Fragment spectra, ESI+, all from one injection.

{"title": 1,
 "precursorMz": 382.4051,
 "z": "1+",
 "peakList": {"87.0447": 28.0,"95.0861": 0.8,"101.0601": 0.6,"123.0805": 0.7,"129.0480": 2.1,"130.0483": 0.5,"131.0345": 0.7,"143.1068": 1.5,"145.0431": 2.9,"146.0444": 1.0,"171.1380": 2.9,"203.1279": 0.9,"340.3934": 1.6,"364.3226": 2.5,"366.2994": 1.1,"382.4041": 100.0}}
Unassigned. tR 5.4 min.

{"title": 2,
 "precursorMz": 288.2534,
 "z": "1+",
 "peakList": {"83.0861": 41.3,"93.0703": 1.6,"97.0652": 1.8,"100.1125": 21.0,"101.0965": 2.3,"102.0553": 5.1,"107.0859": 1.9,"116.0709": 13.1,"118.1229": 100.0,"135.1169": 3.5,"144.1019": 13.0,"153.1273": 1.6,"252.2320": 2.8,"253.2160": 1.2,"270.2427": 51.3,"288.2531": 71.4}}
C16H34NO3+; most likely C16H33NO3 as [M+H]+. No structure assigned. Likely class: Fatty Acyls. (p = 1.00). tR 5.4 min.
Peaks:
  288.2531 C16H34NO3+ precursor
  270.2427 C16H32NO2+ (H2O lost)
  144.1019 C7H14NO2+
  118.1229 C6H16NO+
  116.0709 C5H10NO2+
  102.0553 C4H8NO2+
  100.1125 C6H14N+
  83.0861 C6H11+

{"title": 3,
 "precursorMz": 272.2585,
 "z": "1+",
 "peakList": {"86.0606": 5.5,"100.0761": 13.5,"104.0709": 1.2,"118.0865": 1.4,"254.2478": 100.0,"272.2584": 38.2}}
C16H34NO2+; most likely C16H33NO2 as [M+H]+. No structure assigned. (p = 0.81). tR 5.4 min.
Ranked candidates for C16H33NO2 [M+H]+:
  CCCCCCCCCCCCN1CCOC(O)C1 (in silico) (11%)
  something else (89%)
Peaks:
  272.2584 C16H34NO2+ precursor
  254.2478 C16H32NO+ (H2O lost)
  100.0761 C5H10NO+
  86.0606 C4H8NO+

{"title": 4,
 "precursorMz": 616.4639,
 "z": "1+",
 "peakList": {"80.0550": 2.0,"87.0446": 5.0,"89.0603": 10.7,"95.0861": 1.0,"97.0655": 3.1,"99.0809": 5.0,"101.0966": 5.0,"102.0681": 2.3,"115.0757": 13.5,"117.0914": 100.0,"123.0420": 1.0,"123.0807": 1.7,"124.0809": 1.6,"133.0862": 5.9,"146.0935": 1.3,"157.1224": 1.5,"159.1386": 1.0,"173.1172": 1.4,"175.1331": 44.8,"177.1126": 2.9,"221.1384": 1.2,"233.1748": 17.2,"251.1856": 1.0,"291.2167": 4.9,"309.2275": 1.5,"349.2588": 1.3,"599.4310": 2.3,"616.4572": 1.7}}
[M+NH4]+ of C30H62O11: PPG (10), CC(O)COC(C)COC(C)COC(C)COC(C)COC(C)COC(C)COC(C)COC(C)COC(C)CO, or an isomer much like it. Likely class: Organooxygen compounds. (p = 0.94). tR 5.4 min.
Ranked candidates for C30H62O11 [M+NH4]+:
  PPG (10), CC(O)COC(C)COC(C)COC(C)COC(C)COC(C)COC(C)COC(C)COC(C)COC(C)CO (48%)
  CC(O)COC(C)COC(C)COC(C)COC(C)COCC(C)OCC(C)OCC(C)OCC(C)OCC(C)O (10%)
  something else (42%)
Peaks:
  291.2167 C15H31O5+
  233.1748 C12H25O4+
  175.1331 C9H19O3+
  133.0862 C6H13O3+
  117.0914 C6H13O2+
  115.0757 C6H11O2+
  101.0966 C6H13O+
  99.0809 C6H11O+
  89.0603 C4H9O2+
  87.0446 C4H7O2+

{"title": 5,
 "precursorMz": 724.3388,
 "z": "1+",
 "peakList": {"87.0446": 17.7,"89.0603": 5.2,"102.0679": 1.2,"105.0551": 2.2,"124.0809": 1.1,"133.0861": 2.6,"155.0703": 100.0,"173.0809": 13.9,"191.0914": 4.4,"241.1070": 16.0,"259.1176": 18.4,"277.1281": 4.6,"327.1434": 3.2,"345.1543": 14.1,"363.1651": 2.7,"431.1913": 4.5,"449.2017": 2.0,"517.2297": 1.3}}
C32H54NO17+; most likely C32H50O17 as [M+NH4]+. No structure assigned. Likely class: Carboxylic acids and derivatives. (p = 1.00). tR 5.4 min.
Ranked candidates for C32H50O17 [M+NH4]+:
  CC(O)CC(=O)OC(C)CC(=O)OC(C)CC(=O)OC(C)CC(=O)OC(C)CC(=O)OC(C)CC(=O)OC(C)CC(=O)OC(C)CC(=O)O (in silico) (24%)
  something else (76%)
Peaks:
  431.1913 C20H31O10+
  345.1543 C16H25O8+
  277.1281 C12H21O7+
  259.1176 C12H19O6+
  241.1070 C12H17O5+
  191.0914 C8H15O5+
  173.0809 C8H13O4+
  155.0703 C8H11O3+
  89.0603 C4H9O2+
  87.0446 C4H7O2+

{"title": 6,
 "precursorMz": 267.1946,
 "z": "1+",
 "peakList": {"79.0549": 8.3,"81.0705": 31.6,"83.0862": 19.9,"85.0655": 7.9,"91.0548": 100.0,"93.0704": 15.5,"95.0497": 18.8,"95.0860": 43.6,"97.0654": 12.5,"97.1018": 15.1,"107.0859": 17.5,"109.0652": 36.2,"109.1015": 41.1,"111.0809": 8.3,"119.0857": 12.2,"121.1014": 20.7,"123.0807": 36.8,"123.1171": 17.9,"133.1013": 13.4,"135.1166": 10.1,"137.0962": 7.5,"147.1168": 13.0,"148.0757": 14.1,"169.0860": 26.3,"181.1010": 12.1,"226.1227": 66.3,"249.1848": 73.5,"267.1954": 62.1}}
The ion is C16H27O3+. (p = 1.00). tR 5.5 min.
Peaks:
  267.1954 C16H27O3+ precursor
  249.1848 C16H25O2+ (H2O lost)
  169.0860 C9H13O3+ (C7H14 lost)
  147.1168 C11H15+
  137.0962 C9H13O+
  135.1166 C10H15+
  133.1013 C10H13+
  123.1171 C9H15+
  123.0807 C8H11O+
  121.1014 C9H13+
  119.0857 C9H11+
  111.0809 C7H11O+
  109.1015 C8H13+
  109.0652 C7H9O+
  107.0859 C8H11+
  97.1018 C7H13+
  97.0654 C6H9O+
  95.0860 C7H11+
  95.0497 C6H7O+
  93.0704 C7H9+
  91.0548 C7H7+
  85.0655 C5H9O+
  83.0862 C6H11+
  81.0705 C6H9+
  79.0549 C6H7+

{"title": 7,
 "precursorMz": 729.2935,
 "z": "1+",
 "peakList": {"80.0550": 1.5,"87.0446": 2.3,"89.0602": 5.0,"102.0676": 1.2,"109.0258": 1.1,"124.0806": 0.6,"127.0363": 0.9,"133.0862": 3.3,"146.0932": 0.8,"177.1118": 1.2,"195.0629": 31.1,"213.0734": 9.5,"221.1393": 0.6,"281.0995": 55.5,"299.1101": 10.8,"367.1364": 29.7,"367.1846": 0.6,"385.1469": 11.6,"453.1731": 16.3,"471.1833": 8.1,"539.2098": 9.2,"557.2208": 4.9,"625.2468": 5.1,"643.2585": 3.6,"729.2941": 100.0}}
C32H50NaO17+; most likely C32H50O17 as [M+Na]+. No structure assigned. Likely class: Carboxylic acids and derivatives. (p = 0.99). tR 5.5 min.
Ranked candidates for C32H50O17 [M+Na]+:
  CC(O)CC(=O)OC(C)CC(=O)OC(C)CC(=O)OC(C)CC(=O)OC(C)CC(=O)OC(C)CC(=O)OC(C)CC(=O)OC(C)CC(=O)O (in silico) (23%)
  something else (77%)
Peaks:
  729.2941 C32H50NaO17+ precursor
  625.2468 C28H42NaO14+
  557.2208 C24H38NaO13+
  539.2098 C24H36NaO12+
  471.1833 C20H32NaO11+
  453.1731 C20H30NaO10+
  367.1364 C16H24NaO8+
  299.1101 C12H20NaO7+
  281.0995 C12H18NaO6+
  213.0734 C8H14NaO5+
  195.0629 C8H12NaO4+
  133.0862 C6H13O3+
  89.0602 C4H9O2+
  87.0446 C4H7O2+

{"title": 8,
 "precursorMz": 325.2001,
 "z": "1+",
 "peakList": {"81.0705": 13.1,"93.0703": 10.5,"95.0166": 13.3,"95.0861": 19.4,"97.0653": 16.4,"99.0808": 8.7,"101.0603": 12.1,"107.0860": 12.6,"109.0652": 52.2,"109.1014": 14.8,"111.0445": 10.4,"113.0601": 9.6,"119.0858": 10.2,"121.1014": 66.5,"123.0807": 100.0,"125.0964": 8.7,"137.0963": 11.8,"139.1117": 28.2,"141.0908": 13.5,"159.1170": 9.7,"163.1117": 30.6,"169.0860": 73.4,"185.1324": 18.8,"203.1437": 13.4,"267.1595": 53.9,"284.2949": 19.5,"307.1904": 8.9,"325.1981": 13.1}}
The ion is C18H29O5+. (p = 0.99). tR 5.5 min.
Peaks:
  307.1904 C18H27O4+ (H2O lost)
  267.1595 C15H23O4+ (C3H6O lost)
  203.1437 C14H19O+
  169.0860 C9H13O3+
  163.1117 C11H15O+
  159.1170 C12H15+
  141.0908 C8H13O2+
  139.1117 C9H15O+
  137.0963 C9H13O+
  125.0964 C8H13O+
  123.0807 C8H11O+
  121.1014 C9H13+
  119.0858 C9H11+
  113.0601 C6H9O2+
  111.0445 C6H7O2+
  109.1014 C8H13+
  109.0652 C7H9O+
  107.0860 C8H11+
  101.0603 C5H9O2+
  99.0808 C6H11O+
  97.0653 C6H9O+
  95.0861 C7H11+
  93.0703 C7H9+
  81.0705 C6H9+

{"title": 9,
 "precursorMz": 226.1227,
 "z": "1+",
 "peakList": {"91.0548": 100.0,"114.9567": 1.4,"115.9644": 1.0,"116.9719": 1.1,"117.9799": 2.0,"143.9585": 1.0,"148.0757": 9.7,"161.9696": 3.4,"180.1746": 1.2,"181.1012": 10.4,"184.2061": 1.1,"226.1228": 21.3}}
The ion is C15H16NO+. (p = 1.00). tR 5.5 min.
Peaks:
  226.1228 C15H16NO+ precursor
  181.1012 C14H13+ (CH3NO lost)
  148.0757 C9H10NO+ (C6H6 lost)
  91.0548 C7H7+

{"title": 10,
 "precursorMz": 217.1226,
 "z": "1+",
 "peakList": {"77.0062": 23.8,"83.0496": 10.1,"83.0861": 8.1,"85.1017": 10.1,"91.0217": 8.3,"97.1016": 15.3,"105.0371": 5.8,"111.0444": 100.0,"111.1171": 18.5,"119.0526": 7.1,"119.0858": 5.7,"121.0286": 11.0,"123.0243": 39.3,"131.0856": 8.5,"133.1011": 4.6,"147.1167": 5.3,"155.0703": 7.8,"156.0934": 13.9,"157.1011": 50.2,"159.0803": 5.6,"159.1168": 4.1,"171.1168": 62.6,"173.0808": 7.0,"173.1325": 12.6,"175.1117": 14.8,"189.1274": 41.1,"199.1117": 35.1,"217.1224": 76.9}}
The ion is C14H17O2+. (p = 1.00). tR 5.5 min.
Peaks:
  217.1224 C14H17O2+ precursor
  199.1117 C14H15O+ (H2O lost)
  189.1274 C13H17O+ (CO lost)
  175.1117 C12H15O+ (C2H2O lost)
  173.1325 C13H17+ (CO2 lost)
  171.1168 C13H15+ (CH2O2 lost)
  159.1168 C12H15+ (C2H2O2 lost)
  159.0803 C11H11O+ (C3H6O lost)
  157.1011 C12H13+ (C2H4O2 lost)
  156.0934 C12H12+•
  147.1167 C11H15+ (C3H2O2 lost)
  133.1011 C10H13+ (C4H4O2 lost)
  131.0856 C10H11+ (C4H6O2 lost)
  121.0286 C7H5O2+ (C7H12 lost)
  119.0858 C9H11+ (C5H6O2 lost)
  111.0444 C6H7O2+
  97.1016 C7H13+
  85.1017 C6H13+
  83.0861 C6H11+
  83.0496 C5H7O+

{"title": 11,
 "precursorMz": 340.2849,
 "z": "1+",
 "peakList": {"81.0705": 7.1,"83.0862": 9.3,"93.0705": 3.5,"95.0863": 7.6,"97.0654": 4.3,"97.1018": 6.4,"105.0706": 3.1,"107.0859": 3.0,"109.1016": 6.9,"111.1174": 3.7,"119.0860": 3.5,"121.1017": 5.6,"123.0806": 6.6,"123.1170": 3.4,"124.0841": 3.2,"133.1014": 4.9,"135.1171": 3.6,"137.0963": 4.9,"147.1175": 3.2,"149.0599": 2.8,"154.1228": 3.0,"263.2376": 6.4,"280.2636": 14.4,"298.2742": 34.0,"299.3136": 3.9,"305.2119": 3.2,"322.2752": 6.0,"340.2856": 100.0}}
The ion is C20H38NO3+. (p = 1.00). tR 5.5 min.
Peaks:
  340.2856 C20H38NO3+ precursor
  322.2752 C20H36NO2+ (H2O lost)
  298.2742 C18H36NO2+ (C2H2O lost)
  280.2636 C18H34NO+ (C2H4O2 lost)
  263.2376 C18H31O+ (C2H7NO2 lost)
  154.1228 C9H16NO+
  149.0599 C9H9O2+
  147.1175 C11H15+
  137.0963 C9H13O+
  135.1171 C10H15+
  133.1014 C10H13+
  123.1170 C9H15+
  123.0806 C8H11O+
  121.1017 C9H13+
  119.0860 C9H11+
  111.1174 C8H15+
  109.1016 C8H13+
  107.0859 C8H11+
  105.0706 C8H9+
  97.1018 C7H13+
  97.0654 C6H9O+
  95.0863 C7H11+
  93.0705 C7H9+
  83.0862 C6H11+
  81.0705 C6H9+

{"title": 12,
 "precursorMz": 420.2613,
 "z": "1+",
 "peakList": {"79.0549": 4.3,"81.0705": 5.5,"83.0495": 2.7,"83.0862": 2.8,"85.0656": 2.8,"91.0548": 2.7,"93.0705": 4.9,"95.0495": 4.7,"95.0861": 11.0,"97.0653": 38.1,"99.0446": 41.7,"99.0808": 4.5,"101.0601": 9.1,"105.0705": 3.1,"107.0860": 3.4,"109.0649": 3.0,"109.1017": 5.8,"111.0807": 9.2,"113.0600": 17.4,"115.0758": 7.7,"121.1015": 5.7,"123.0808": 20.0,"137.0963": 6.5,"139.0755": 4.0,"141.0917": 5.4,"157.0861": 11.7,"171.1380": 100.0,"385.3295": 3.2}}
C20H38NO8+; most likely C20H34O8 as [M+NH4]+. No structure assigned. (p = 0.92). tR 5.5 min.
Peaks:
  171.1380 C10H19O2+
  157.0861 C8H13O3+
  141.0917 C8H13O2+
  139.0755 C8H11O2+
  137.0963 C9H13O+
  123.0808 C8H11O+
  121.1015 C9H13+
  115.0758 C6H11O2+
  113.0600 C6H9O2+
  111.0807 C7H11O+
  109.1017 C8H13+
  101.0601 C5H9O2+
  99.0808 C6H11O+
  99.0446 C5H7O2+
  97.0653 C6H9O+
  95.0861 C7H11+
  95.0495 C6H7O+
  93.0705 C7H9+
  81.0705 C6H9+
  79.0549 C6H7+

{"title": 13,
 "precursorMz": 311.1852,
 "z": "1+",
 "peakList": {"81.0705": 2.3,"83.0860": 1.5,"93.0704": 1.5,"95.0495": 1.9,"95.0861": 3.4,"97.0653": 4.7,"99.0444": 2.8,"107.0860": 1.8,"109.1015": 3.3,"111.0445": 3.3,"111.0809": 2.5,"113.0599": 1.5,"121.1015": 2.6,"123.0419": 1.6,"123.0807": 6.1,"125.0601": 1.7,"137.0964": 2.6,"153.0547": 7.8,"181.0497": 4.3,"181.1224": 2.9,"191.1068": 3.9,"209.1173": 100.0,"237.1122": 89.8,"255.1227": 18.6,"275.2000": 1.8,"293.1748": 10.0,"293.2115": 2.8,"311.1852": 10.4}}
The ion is C17H27O5+. (p = 0.99). tR 5.5 min.
Peaks:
  311.1852 C17H27O5+ precursor
  293.1748 C17H25O4+ (H2O lost)
  255.1227 C13H19O5+ (C4H8 lost)
  237.1122 C13H17O4+ (C4H10O lost)
  209.1173 C12H17O3+
  181.0497 C9H9O4+
  153.0547 C8H9O3+
  123.0807 C8H11O+
  97.0653 C6H9O+

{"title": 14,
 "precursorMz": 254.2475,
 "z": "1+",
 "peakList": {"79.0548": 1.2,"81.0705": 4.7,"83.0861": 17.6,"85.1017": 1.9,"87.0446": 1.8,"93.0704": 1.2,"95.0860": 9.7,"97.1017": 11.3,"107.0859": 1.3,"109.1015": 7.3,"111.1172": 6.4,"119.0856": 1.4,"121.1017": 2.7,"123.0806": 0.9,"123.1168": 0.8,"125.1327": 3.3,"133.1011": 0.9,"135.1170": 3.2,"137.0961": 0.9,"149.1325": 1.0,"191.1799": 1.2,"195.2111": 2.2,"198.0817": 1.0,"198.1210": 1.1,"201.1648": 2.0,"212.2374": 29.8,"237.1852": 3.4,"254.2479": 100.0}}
The ion is C16H32NO+. (p = 0.97). tR 5.5 min.
Peaks:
  254.2479 C16H32NO+ precursor
  212.2374 C14H30N+ (C2H2O lost)
  195.2111 C14H27+ (C2H5NO lost)
  135.1170 C10H15+
  125.1327 C9H17+
  121.1017 C9H13+
  119.0856 C9H11+
  111.1172 C8H15+
  109.1015 C8H13+
  107.0859 C8H11+
  97.1017 C7H13+
  95.0860 C7H11+
  85.1017 C6H13+
  83.0861 C6H11+
  81.0705 C6H9+
  79.0548 C6H7+

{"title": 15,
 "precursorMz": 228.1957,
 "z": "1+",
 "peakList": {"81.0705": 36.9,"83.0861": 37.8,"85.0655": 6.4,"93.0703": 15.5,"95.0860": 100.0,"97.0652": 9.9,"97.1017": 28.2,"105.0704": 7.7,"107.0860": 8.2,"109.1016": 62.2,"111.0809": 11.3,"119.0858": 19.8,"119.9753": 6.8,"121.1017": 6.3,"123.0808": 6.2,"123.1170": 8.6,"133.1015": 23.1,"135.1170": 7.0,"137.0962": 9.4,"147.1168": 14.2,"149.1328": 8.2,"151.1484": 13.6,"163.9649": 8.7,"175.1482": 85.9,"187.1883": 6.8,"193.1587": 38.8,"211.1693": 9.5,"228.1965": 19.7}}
The ion is C13H26NO2+. Likely class: Fatty Acyls. (p = 1.00). tR 5.5 min.
Peaks:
  228.1965 C13H26NO2+ precursor
  211.1693 C13H23O2+ (NH3 lost)
  193.1587 C13H21O+ (H2O + NH3 lost)
  175.1482 C13H19+ (2 H2O + NH3 lost)
  151.1484 C11H19+ (C2H7NO2 lost)
  149.1328 C11H17+ (C2H9NO2 lost)
  147.1168 C11H15+ (C2H11NO2 lost)
  135.1170 C10H15+ (C3H11NO2 lost)
  133.1015 C10H13+ (C3H13NO2 lost)
  123.1170 C9H15+
  123.0808 C8H11O+
  121.1017 C9H13+
  119.0858 C9H11+
  111.0809 C7H11O+
  109.1016 C8H13+
  107.0860 C8H11+
  105.0704 C8H9+
  97.1017 C7H13+
  97.0652 C6H9O+
  95.0860 C7H11+
  93.0703 C7H9+
  85.0655 C5H9O+
  83.0861 C6H11+
  81.0705 C6H9+

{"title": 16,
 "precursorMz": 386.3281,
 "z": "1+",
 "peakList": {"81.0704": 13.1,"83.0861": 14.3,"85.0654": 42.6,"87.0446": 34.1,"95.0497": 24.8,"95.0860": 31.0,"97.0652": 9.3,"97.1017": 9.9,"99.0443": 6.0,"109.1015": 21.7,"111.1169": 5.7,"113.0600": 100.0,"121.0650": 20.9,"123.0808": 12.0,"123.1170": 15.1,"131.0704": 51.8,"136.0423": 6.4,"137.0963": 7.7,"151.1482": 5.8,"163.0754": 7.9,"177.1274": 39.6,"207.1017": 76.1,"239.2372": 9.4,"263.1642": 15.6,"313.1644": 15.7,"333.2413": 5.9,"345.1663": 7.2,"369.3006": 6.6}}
C22H44NO4+; most likely C22H40O4 as [M+NH4]+. No structure assigned. (p = 0.97). tR 5.5 min.
Peaks:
  369.3006 C22H41O4+ (NH3 lost)
  239.2372 C16H31O+
  177.1274 C12H17O+
  163.0754 C10H11O2+
  151.1482 C11H19+
  137.0963 C9H13O+
  131.0704 C6H11O3+
  123.1170 C9H15+
  123.0808 C8H11O+
  121.0650 C8H9O+
  113.0600 C6H9O2+
  111.1169 C8H15+
  109.1015 C8H13+
  99.0443 C5H7O2+
  97.1017 C7H13+
  97.0652 C6H9O+
  95.0860 C7H11+
  95.0497 C6H7O+
  87.0446 C4H7O2+
  85.0654 C5H9O+
  83.0861 C6H11+
  81.0704 C6H9+

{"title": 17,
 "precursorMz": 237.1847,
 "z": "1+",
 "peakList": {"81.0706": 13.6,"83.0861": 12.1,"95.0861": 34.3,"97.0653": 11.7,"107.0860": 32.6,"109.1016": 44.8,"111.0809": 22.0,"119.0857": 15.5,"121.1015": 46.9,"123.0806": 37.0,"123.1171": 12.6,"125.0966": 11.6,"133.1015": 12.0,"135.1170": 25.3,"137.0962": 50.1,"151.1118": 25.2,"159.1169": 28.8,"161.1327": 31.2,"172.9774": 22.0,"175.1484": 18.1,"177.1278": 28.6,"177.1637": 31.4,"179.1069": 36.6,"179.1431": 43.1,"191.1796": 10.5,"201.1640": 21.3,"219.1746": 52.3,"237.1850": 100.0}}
The ion is C15H25O2+. (p = 1.00). tR 5.5 min.
Peaks:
  237.1850 C15H25O2+ precursor
  219.1746 C15H23O+ (H2O lost)
  201.1640 C15H21+ (2 H2O lost)
  191.1796 C14H23+ (CH2O2 lost)
  179.1431 C12H19O+ (C3H6O lost)
  179.1069 C11H15O2+ (C4H10 lost)
  177.1637 C13H21+ (C2H4O2 lost)
  177.1278 C12H17O+ (C3H8O lost)
  175.1484 C13H19+ (C2H6O2 lost)
  161.1327 C12H17+ (C3H8O2 lost)
  159.1169 C12H15+ (C3H10O2 lost)
  151.1118 C10H15O+ (C5H10O lost)
  137.0962 C9H13O+
  135.1170 C10H15+
  133.1015 C10H13+
  125.0966 C8H13O+
  123.1171 C9H15+
  123.0806 C8H11O+
  121.1015 C9H13+
  119.0857 C9H11+
  111.0809 C7H11O+
  109.1016 C8H13+
  107.0860 C8H11+
  97.0653 C6H9O+
  95.0861 C7H11+
  83.0861 C6H11+
  81.0706 C6H9+

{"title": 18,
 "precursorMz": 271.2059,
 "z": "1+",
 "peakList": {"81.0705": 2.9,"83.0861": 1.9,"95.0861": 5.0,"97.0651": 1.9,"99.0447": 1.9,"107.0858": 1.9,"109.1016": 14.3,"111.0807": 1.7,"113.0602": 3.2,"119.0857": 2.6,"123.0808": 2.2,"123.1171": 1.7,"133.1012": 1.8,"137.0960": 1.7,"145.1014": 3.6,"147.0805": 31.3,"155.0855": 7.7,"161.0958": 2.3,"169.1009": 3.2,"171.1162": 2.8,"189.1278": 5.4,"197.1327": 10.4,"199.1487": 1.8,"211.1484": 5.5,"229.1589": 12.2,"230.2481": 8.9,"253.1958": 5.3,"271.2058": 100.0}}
The ion is C19H27O+. (p = 1.00). tR 5.6 min.
Ranked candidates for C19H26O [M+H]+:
  CC(C)c1ccc2c(c1)C(=O)CC1C(C)CCCC21C (in silico) (16%)
  CC(C)c1ccc2c(c1)C(=O)C1C(C)(C)CCCC21C (7%)
  something else (77%)
Peaks:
  271.2058 C19H27O+ precursor
  253.1958 C19H25+ (H2O lost)
  229.1589 C16H21O+ (C3H6 lost)
  211.1484 C16H19+ (C3H8O lost)
  199.1487 C15H19+ (C4H8O lost)
  197.1327 C15H17+ (C4H10O lost)
  189.1278 C13H17O+ (C6H10 lost)
  169.1009 C13H13+
  161.0958 C11H13O+
  155.0855 C12H11+
  147.0805 C10H11O+
  145.1014 C11H13+
  137.0960 C9H13O+
  133.1012 C10H13+
  123.1171 C9H15+
  123.0808 C8H11O+
  119.0857 C9H11+
  111.0807 C7H11O+
  109.1016 C8H13+
  107.0858 C8H11+
  97.0651 C6H9O+
  95.0861 C7H11+
  83.0861 C6H11+
  81.0705 C6H9+

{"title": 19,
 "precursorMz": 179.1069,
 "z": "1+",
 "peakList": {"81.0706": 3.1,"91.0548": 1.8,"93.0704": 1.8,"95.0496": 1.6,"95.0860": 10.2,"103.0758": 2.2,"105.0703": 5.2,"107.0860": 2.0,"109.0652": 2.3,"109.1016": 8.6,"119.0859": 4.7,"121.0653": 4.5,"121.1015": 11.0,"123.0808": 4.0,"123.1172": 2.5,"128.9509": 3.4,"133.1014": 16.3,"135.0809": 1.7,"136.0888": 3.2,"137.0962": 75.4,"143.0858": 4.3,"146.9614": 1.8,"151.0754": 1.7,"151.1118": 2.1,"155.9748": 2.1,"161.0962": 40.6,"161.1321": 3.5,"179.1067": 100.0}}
The ion is C11H15O2+. Likely class: Organooxygen compounds. (p = 1.00) May be an in-source fragment of scan 17. tR 5.6 min.
Peaks:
  179.1067 C11H15O2+ precursor
  161.0962 C11H13O+ (H2O lost)
  143.0858 C11H11+ (2 H2O lost)
  137.0962 C9H13O+ (C2H2O lost)
  133.1014 C10H13+ (CH2O2 lost)
  123.0808 C8H11O+ (C3H4O lost)
  121.1015 C9H13+ (C2H2O2 lost)
  121.0653 C8H9O+ (C3H6O lost)
  119.0859 C9H11+ (C2H4O2 lost)
  109.1016 C8H13+ (C3H2O2 lost)
  105.0703 C8H9+ (C3H6O2 lost)
  95.0860 C7H11+ (C4H4O2 lost)
  81.0706 C6H9+ (C5H6O2 lost)

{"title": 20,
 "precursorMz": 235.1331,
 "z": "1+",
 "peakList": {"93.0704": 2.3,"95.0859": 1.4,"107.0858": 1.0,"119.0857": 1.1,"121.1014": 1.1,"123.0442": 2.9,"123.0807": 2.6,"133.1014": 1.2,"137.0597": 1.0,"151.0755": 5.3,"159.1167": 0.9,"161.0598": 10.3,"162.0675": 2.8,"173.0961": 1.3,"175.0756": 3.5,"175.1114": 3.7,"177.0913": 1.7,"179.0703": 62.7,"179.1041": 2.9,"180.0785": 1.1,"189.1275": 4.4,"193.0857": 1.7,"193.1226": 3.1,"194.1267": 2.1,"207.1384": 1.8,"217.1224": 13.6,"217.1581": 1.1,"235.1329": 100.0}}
The ion is C14H19O3+. (p = 1.00). tR 5.6 min.
Peaks:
  235.1329 C14H19O3+ precursor
  217.1224 C14H17O2+ (H2O lost)
  193.1226 C12H17O2+ (C2H2O lost)
  189.1275 C13H17O+ (CH2O2 lost)
  179.0703 C10H11O3+ (C4H8 lost)
  175.1114 C12H15O+ (C2H4O2 lost)
  175.0756 C11H11O2+ (C3H8O lost)
  161.0598 C10H9O2+ (C4H10O lost)
  151.0755 C9H11O2+ (C5H8O lost)
  123.0807 C8H11O+
  123.0442 C7H7O2+

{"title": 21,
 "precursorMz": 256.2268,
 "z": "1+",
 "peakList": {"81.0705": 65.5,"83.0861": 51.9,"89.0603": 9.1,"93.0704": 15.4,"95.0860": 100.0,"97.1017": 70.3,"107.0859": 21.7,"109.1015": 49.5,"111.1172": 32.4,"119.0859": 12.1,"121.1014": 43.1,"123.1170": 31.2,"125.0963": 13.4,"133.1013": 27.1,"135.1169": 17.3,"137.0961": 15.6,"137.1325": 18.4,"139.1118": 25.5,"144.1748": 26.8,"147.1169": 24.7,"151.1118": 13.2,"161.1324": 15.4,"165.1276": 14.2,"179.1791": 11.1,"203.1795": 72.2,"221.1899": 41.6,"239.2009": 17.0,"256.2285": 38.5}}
The ion is C15H30NO2+. (p = 0.99). tR 5.6 min.
Peaks:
  256.2285 C15H30NO2+ precursor
  239.2009 C15H27O2+ (NH3 lost)
  221.1899 C15H25O+ (H2O + NH3 lost)
  203.1795 C15H23+ (2 H2O + NH3 lost)
  179.1791 C13H23+ (C2H7NO2 lost)
  161.1324 C12H17+ (C3H13NO2 lost)
  144.1748 C9H22N+
  139.1118 C9H15O+
  137.1325 C10H17+
  137.0961 C9H13O+
  135.1169 C10H15+
  133.1013 C10H13+
  125.0963 C8H13O+
  123.1170 C9H15+
  121.1014 C9H13+
  119.0859 C9H11+
  111.1172 C8H15+
  109.1015 C8H13+
  107.0859 C8H11+
  97.1017 C7H13+
  95.0860 C7H11+
  93.0704 C7H9+
  83.0861 C6H11+
  81.0705 C6H9+

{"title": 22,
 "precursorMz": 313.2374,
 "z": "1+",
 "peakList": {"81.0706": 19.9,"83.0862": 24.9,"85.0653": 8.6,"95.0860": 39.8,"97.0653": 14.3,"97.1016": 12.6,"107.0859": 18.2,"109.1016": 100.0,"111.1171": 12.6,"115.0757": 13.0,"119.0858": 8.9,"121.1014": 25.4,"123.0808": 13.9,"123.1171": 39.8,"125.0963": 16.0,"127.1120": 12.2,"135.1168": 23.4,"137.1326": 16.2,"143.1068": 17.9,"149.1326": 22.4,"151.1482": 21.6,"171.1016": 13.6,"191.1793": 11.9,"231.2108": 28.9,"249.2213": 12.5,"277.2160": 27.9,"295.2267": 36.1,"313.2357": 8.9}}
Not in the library, but it fragments like Nephrosteranic acid (CCCCCCCCCCCC1OC(=O)C(C)C1C(=O)O) offset by +14.0157 = +CH2. (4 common, 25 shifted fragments) Likely C18H32O4, observed as [M+H]+. The scaffold is a hypothesis. tR 5.6 min.
Peaks:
  313.2357 C18H33O4+ precursor
  295.2267 C18H31O3+ (H2O lost)
  277.2160 C18H29O2+ (2 H2O lost)
  249.2213 C17H29O+ (CH2O2 + H2O lost)
  231.2108 C17H27+ (CH6O4 lost)
  191.1793 C14H23+
  151.1482 C11H19+
  149.1326 C11H17+
  137.1326 C10H17+
  135.1168 C10H15+
  125.0963 C8H13O+
  123.1171 C9H15+
  123.0808 C8H11O+
  121.1014 C9H13+
  119.0858 C9H11+
  111.1171 C8H15+
  109.1016 C8H13+
  107.0859 C8H11+
  97.1016 C7H13+
  97.0653 C6H9O+
  95.0860 C7H11+
  83.0862 C6H11+
  81.0706 C6H9+

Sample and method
Mass spectrometer: Q Exactive
Run type: blank
Data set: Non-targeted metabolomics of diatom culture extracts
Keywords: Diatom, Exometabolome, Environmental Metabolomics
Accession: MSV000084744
